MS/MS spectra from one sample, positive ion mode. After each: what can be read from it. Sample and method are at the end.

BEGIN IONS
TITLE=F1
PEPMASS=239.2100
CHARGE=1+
124.1112 11 C8H14N+
155.0916 11
179.0917 13
182.1526 48 C11H20NO+ (loss of C3H7N)
196.1683 14 C12H22NO+ (loss of C2H5N)
197.1021 14
212.9343 18
221.2004 10 C14H25N2+ (loss of H2O)
222.1834 16 C14H24NO+ (loss of NH3)
239.2103 100 precursor
END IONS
Composition C14H27N2O+; not identified further. tR 0.9 min.

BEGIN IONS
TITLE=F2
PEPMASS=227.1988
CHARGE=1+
95.0854 11 C7H11+
109.1007 15 C8H13+
121.1008 8 C9H13+
135.1156 8
179.1494 4
191.1777 16 C14H23+ (loss of 2 H2O)
209.1516 8
209.1886 6 C14H25O+ (loss of H2O)
227.1985 100 precursor
END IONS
Composition C14H27O2+; not identified further. tR 1.8 min.

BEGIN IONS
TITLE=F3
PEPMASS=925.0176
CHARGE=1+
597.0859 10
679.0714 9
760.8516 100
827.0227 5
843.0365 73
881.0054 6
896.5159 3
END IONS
No confident match or formula. tR 3.1 min.

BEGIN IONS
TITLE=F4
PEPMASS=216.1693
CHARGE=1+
110.0959 74 C7H12N+
116.0700 43 C5H10NO2+
128.0699 6 C6H10NO2+ (loss of C4H12N2)
130.0855 5 C6H12NO2+ (loss of C4H10N2)
141.1378 34 C8H17N2+ (loss of C2H5NO2)
147.1119 35 C6H15N2O2+ (loss of C4H7N)
185.1273 95 C9H17N2O2+ (loss of CH5N)
187.1428 8 C9H19N2O2+ (loss of CH3N)
199.1427 10 C10H19N2O2+ (loss of NH3)
216.1692 100 precursor
END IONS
C10H22N3O2+; most likely C10H21N3O2 as [M+H]+. No structure assigned. tR 3.7 min.

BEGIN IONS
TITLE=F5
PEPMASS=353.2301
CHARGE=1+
93.0695 66 C7H9+
101.0591 57 C5H9O2+
111.0435 90 C6H7O2+
129.0539 27 C6H9O3+
157.0997 24 C12H13+
189.1626 100 C14H21+
191.1421 22 C13H19O+
207.1731 65 C14H23O+
299.2014 17
317.2066 17
END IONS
Ion formula probably C20H33O5+. tR 3.8 min.

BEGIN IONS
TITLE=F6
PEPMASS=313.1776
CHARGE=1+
109.1005 1 C8H13+
134.1032 1
159.0795 7 C11H11O+
169.1006 1 C13H13+
185.0950 2 C13H13O+
202.9206 2
254.1454 1
267.1729 5 C19H23O+ (loss of CH2O2)
271.1649 5
313.1779 100 precursor
END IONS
Composition C20H25O3+; not identified further. tR 4.4 min.

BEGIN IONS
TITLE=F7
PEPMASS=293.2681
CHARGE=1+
98.0959 43 C6H12N+
124.1114 50 C8H14N+
138.1269 100 C9H16N+
139.1220 21 C8H15N2+
153.1377 60 C9H17N2+
164.1422 94 C11H18N+
178.1579 51 C12H20N+
179.1530 20 C11H19N2+
193.1686 16 C12H21N2+
236.2106 34 C14H26N3+ (loss of C3H7N)
END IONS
C17H33N4+; most likely C17H32N4 as [M+H]+. No structure assigned. tR 5.4 min.

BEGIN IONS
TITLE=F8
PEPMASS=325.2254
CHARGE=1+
91.0538 48 C7H7+
109.1002 4
126.8749 3
128.9527 30
144.9266 7
176.1702 3
184.8870 6
233.1632 100 C14H21N2O+ (loss of C7H8)
284.8691 6
325.2268 96 precursor
END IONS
Composition C21H29N2O+; not identified further. tR 5.7 min.

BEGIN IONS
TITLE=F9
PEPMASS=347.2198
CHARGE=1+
97.0645 4 C6H9O+
121.0641 14 C8H9O+
123.0795 4 C8H11O+
128.9535 4
138.1265 4
269.1884 5 C19H25O+ (loss of C2H6O3)
293.1881 11 C21H25O+ (loss of 3 H2O)
311.1982 18 C21H27O2+ (loss of 2 H2O)
329.2094 47 C21H29O3+ (loss of H2O)
347.2198 100 precursor
END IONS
Tentative: Corticosterone (C21H30O4, [M+H]+), CC12CCC(=O)C=C1CCC1C2C(O)CC2(C)C(C(=O)CO)CCC12, or a close isomer. tR 5.9 min.

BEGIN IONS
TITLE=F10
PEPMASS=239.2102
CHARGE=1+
124.1115 6 C8H14N+
125.0954 3 C8H13O+
138.1269 4 C9H16N+
139.1110 3 C9H15O+
164.1424 6 C11H18N+ (loss of C3H9NO)
182.1528 27 C11H20NO+ (loss of C3H7N)
196.1685 7 C12H22NO+ (loss of C2H5N)
221.2002 8 C14H25N2+ (loss of H2O)
222.1839 10 C14H24NO+ (loss of NH3)
239.2104 100 precursor
END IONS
C14H27N2O+; most likely C14H26N2O as [M+H]+. No structure assigned. tR 6.5 min.

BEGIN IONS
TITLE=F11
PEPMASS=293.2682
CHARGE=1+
98.0959 29 C6H12N+
124.1114 60 C8H14N+
138.1269 100 C9H16N+
153.1376 55 C9H17N2+
164.1423 96 C11H18N+
178.1578 56 C12H20N+
221.1998 32 C14H25N2+ (loss of C3H8N2)
236.2106 68 C14H26N3+ (loss of C3H7N)
250.2260 24 C15H28N3+ (loss of C2H5N)
293.2687 35 precursor
END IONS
C17H33N4+; most likely C17H32N4 as [M+H]+. No structure assigned. tR 6.5 min.

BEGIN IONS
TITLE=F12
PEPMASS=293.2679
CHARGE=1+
124.1113 57 C8H14N+
138.1269 100 C9H16N+
153.1376 50 C9H17N2+
164.1423 98 C11H18N+
178.1579 47 C12H20N+
221.1998 47 C14H25N2+ (loss of C3H8N2)
236.2105 87 C14H26N3+ (loss of C3H7N)
250.2260 41 C15H28N3+ (loss of C2H5N)
250.9921 23
293.2686 78 precursor
END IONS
C17H33N4+; most likely C17H32N4 as [M+H]+. No structure assigned. tR 7.6 min.

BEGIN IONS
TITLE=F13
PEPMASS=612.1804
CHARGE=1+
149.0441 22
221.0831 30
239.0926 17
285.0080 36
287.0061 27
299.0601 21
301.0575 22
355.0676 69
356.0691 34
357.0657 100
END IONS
No confident match or formula. tR 7.7 min.

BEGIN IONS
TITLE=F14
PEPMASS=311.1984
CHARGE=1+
128.9529 16
145.1003 19 C11H13+
159.1160 41 C12H15+
183.1158 10 C14H15+
202.9203 8
209.1311 37 C16H17+
223.1469 31 C17H19+ (loss of C4H8O2)
265.1936 81 C20H25+ (loss of CH2O2)
296.1758 8
311.1990 100 precursor
END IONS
Composition C21H27O2+; not identified further. tR 7.8 min.

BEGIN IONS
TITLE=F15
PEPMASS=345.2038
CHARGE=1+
203.1054 100 C13H15O2+
227.1417 7 C16H19O+
285.1833 27 C19H25O2+ (loss of C2H4O2)
286.2078 3
345.2044 75 precursor
END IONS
C21H29O4+; most likely C21H28O4 as [M+H]+. No structure assigned. Likely class: Prenol lipids. tR 8.2 min.
Chance of each structure for C21H28O4 [M+H]+: Methyl 15-hydroxy-7-oxodehydroabietate, COC(=O)C1(C)CCCC2(C)c3ccc(C(C)(C)O)cc3C(=O)CC12 38% | COC(=O)C1(C)CCCC2(C)c3cc(OC)c(C(C)=O)cc3CCC12 27% | COC(=O)C1(C)CCCC2(C)c3cc(O)c(C(C)C)cc3C(=O)CC12 5% | other 30%

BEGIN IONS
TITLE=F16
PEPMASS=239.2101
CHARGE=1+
124.1114 6 C8H14N+
138.1269 4 C9H16N+
139.1110 3 C9H15O+
164.1423 5 C11H18N+ (loss of C3H9NO)
179.1421 4 C12H19O+ (loss of C2H8N2)
182.1528 27 C11H20NO+ (loss of C3H7N)
196.1684 7 C12H22NO+ (loss of C2H5N)
221.2002 8 C14H25N2+ (loss of H2O)
222.1838 11 C14H24NO+ (loss of NH3)
239.2103 100 precursor
END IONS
C14H27N2O+; most likely C14H26N2O as [M+H]+. No structure assigned. tR 8.6 min.

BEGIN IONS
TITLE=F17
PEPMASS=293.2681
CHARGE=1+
98.0960 46 C6H12N+
124.1115 48 C8H14N+
138.1270 100 C9H16N+
139.1222 22 C8H15N2+
153.1377 56 C9H17N2+
164.1424 80 C11H18N+
178.1580 47 C12H20N+
179.1531 22 C11H19N2+
236.2109 31 C14H26N3+ (loss of C3H7N)
250.9919 20
END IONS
C17H33N4+; most likely C17H32N4 as [M+H]+. No structure assigned. tR 8.7 min.

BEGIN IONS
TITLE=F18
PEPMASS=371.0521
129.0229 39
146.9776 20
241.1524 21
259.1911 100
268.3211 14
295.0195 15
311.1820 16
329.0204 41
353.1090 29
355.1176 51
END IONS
No confident match or formula. tR 8.9 min.

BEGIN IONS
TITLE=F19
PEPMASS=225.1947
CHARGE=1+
122.0960 4 C8H12N+
124.1115 10 C8H14N+
125.0955 9 C8H13O+
164.1426 5 C11H18N+ (loss of C2H7NO)
168.1374 24 C10H18NO+ (loss of C3H7N)
182.1528 24 C11H20NO+ (loss of C2H5N)
197.0950 4
207.1846 14 C13H23N2+ (loss of H2O)
208.1684 13 C13H22NO+ (loss of NH3)
225.1951 100 precursor
END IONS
C13H25N2O+; most likely C13H24N2O as [M+H]+. No structure assigned. tR 9.3 min.

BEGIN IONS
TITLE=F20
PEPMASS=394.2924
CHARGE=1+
93.0694 10 C7H9+
95.0851 39 C7H11+
109.1007 38 C8H13+
121.1005 12 C9H13+
123.1161 17 C9H15+
135.1163 9 C10H15+
144.1010 18 C7H14NO2+
149.1311 8 C11H17+
215.1777 8 C16H23+
394.2928 100 precursor
END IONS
Composition C23H40NO4+; not identified further. tR 9.5 min.

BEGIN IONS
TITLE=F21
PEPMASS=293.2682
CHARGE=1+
98.0960 44 C6H12N+
124.1114 53 C8H14N+
138.1269 100 C9H16N+
139.1222 19 C8H15N2+
153.1376 57 C9H17N2+
164.1423 83 C11H18N+
178.1580 51 C12H20N+
179.1532 23 C11H19N2+
236.2108 33 C14H26N3+ (loss of C3H7N)
250.9915 18
END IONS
C17H33N4+; most likely C17H32N4 as [M+H]+. No structure assigned. tR 9.8 min.

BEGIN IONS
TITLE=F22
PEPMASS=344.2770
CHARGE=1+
95.0852 3 C7H11+
104.9920 3
109.1007 3 C8H13+
128.9524 4
144.1009 11 C7H14NO2+
183.1733 12 C12H23O+
201.1830 3 C12H25O2+
236.8956 2
285.2046 36 C16H29O4+ (loss of C3H9N)
344.2779 100 precursor
END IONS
Composition C19H38NO4+; not identified further. tR 9.9 min.

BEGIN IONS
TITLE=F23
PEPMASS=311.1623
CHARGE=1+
128.9529 5
223.1100 11 C16H15O+ (loss of C4H8O2)
225.1262 4 C16H17O+ (loss of C4H6O2)
265.1570 66 C19H21O+ (loss of CH2O2)
267.1726 17 C19H23O+ (loss of CO2)
283.1674 100 C19H23O2+ (loss of CO)
311.1635 19 precursor
END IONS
Composition C20H23O3+; not identified further. tR 10.4 min.

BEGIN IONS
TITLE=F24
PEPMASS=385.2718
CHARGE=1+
91.0538 43 C7H7+
93.0695 41 C7H9+
95.0851 28 C7H11+
105.0692 35 C8H9+
107.0850 30 C8H11+
117.0693 28 C9H9+
119.0849 41 C9H11+
131.0848 32 C10H11+
133.1004 29 C10H13+
385.2707 100 precursor
END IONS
Composition C25H37O3+; not identified further. tR 10.6 min.

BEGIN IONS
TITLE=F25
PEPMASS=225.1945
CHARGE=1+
122.0960 5 C8H12N+
124.1115 12 C8H14N+
125.0955 14 C8H13O+
139.1110 5 C9H15O+ (loss of C4H10N2)
164.1423 7 C11H18N+ (loss of C2H7NO)
168.1375 27 C10H18NO+ (loss of C3H7N)
182.1529 29 C11H20NO+ (loss of C2H5N)
207.1847 14 C13H23N2+ (loss of H2O)
208.1684 17 C13H22NO+ (loss of NH3)
225.1952 100 precursor
END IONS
C13H25N2O+; most likely C13H24N2O as [M+H]+. No structure assigned. tR 10.8 min.

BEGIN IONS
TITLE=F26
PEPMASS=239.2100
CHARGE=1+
124.1115 12 C8H14N+
125.0954 7 C8H13O+
138.1269 8 C9H16N+
139.1110 11 C9H15O+
164.1424 11 C11H18N+ (loss of C3H9NO)
182.1529 55 C11H20NO+ (loss of C3H7N)
196.1684 15 C12H22NO+ (loss of C2H5N)
221.2002 11 C14H25N2+ (loss of H2O)
222.1839 19 C14H24NO+ (loss of NH3)
239.2104 100 precursor
END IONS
C14H27N2O+; most likely C14H26N2O as [M+H]+. No structure assigned. tR 10.9 min.

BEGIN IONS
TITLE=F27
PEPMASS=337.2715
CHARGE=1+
93.0696 6 C7H9+
95.0851 23 C7H11+
97.1007 9 C7H13+
109.1006 13 C8H13+
121.1004 7 C9H13+
123.1162 9 C9H15+
133.1006 7 C10H13+
137.1316 6 C10H17+
147.1159 6 C11H15+
337.2717 100 precursor
END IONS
Composition C21H37O3+; not identified further. tR 11.0 min.

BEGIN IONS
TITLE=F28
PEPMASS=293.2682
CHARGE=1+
98.0960 29 C6H12N+
124.1115 56 C8H14N+
138.1270 100 C9H16N+
153.1377 58 C9H17N2+
164.1424 90 C11H18N+
178.1580 61 C12H20N+
221.2002 30 C14H25N2+ (loss of C3H8N2)
236.2107 67 C14H26N3+ (loss of C3H7N)
250.2265 25 C15H28N3+ (loss of C2H5N)
293.2691 39 precursor
END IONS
C17H33N4+; most likely C17H32N4 as [M+H]+. No structure assigned. tR 11.0 min.

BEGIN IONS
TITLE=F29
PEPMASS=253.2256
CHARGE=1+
98.0959 7 C6H12N+
108.9260 3
138.1269 11 C9H16N+
139.1110 5 C9H15O+
168.9831 6
178.1579 8 C12H20N+ (loss of C3H9NO)
196.1683 36 C12H22NO+ (loss of C3H7N)
235.2156 5 C15H27N2+ (loss of H2O)
236.1991 11 C15H26NO+ (loss of NH3)
253.2258 100 precursor
END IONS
Composition C15H29N2O+; not identified further. tR 11.3 min.

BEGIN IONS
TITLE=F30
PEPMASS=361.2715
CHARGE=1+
91.0538 19 C7H7+
93.0695 20 C7H9+
95.0851 25 C7H11+
119.0848 29 C9H11+
121.1003 19 C9H13+
129.0540 26 C6H9O3+
133.1004 21 C10H13+
203.1782 21 C15H23+
269.2245 20 C20H29+ (loss of C3H8O3)
361.2708 100 precursor
END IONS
Composition C23H37O3+; not identified further. tR 11.6 min.

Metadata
Organism or sample type: Mus musculus
Study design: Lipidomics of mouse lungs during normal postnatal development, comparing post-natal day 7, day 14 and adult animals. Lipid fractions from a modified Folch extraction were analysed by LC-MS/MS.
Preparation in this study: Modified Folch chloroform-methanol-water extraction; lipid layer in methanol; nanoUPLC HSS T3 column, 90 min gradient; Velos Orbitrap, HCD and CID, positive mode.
Strain: C57BL/6J
Material: lung
Method: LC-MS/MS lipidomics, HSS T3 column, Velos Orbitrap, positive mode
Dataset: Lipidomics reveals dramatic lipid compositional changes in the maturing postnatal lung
Tags: lipidomics, metabolomics, lung, development, proteomics
